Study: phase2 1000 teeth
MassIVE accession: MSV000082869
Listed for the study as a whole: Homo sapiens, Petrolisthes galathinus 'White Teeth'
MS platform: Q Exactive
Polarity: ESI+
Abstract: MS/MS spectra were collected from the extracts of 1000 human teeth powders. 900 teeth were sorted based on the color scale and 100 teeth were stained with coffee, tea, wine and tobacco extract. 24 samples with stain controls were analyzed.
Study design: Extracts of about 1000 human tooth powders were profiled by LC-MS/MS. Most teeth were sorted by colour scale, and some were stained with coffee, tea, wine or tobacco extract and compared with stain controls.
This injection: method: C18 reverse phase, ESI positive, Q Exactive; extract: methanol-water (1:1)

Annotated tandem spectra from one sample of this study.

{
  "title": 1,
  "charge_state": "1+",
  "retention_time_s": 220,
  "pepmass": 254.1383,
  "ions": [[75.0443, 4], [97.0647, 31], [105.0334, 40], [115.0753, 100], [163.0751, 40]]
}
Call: Ion C13H20NO4+, likely [M+NH4]+ of C13H16O4; structure open.
Peak assignments: 75.0443 C3H7O2+ | 97.0647 C6H9O+ | 105.0334 C7H5O+ | 115.0753 C6H11O2+ | 163.0751 C10H11O2+ loss of C3H9NO2

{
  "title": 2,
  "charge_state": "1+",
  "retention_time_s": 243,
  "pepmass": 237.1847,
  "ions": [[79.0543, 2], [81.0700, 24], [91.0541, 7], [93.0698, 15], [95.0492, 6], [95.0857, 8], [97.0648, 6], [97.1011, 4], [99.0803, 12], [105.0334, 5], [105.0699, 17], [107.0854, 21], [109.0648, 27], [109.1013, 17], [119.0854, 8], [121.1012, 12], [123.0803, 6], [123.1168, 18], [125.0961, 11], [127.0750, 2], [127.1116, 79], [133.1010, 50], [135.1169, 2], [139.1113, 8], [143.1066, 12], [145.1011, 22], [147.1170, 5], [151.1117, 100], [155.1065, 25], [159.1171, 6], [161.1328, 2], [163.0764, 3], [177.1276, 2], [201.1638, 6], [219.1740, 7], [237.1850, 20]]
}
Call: Ion formula C15H25O2+; adduct and structure open.
Peak assignments: 81.0700 C6H9+ | 91.0541 C7H7+ | 93.0698 C7H9+ | 95.0492 C6H7O+ | 95.0857 C7H11+ | 97.0648 C6H9O+ | 97.1011 C7H13+ | 99.0803 C6H11O+ | 105.0334 C7H5O+ | 105.0699 C8H9+ | 107.0854 C8H11+ | 109.0648 C7H9O+ | 109.1013 C8H13+ | 119.0854 C9H11+ | 121.1012 C9H13+ | 123.0803 C8H11O+ | 123.1168 C9H15+ | 125.0961 C8H13O+ | 127.1116 C8H15O+ | 133.1010 C10H13+ | 139.1113 C9H15O+ loss of C6H10O | 143.1066 C8H15O2+ loss of C7H10 | 147.1170 C11H15+ loss of C4H10O2 | 151.1117 C10H15O+ loss of C5H10O | 155.1065 C9H15O2+ loss of C6H10 | 159.1171 C12H15+ loss of C3H10O2 | 201.1638 C15H21+ loss of 2 H2O | 219.1740 C15H23O+ loss of H2O | 237.1850 C15H25O2+ (precursor)

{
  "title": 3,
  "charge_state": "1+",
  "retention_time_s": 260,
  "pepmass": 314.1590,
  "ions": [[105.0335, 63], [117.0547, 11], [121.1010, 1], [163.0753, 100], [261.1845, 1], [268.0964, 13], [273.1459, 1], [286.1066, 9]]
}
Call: Ion formula C15H24NO6+; adduct and structure open.
Peak assignments: 105.0335 C7H5O+ | 117.0547 C5H9O3+ | 163.0753 C10H11O2+
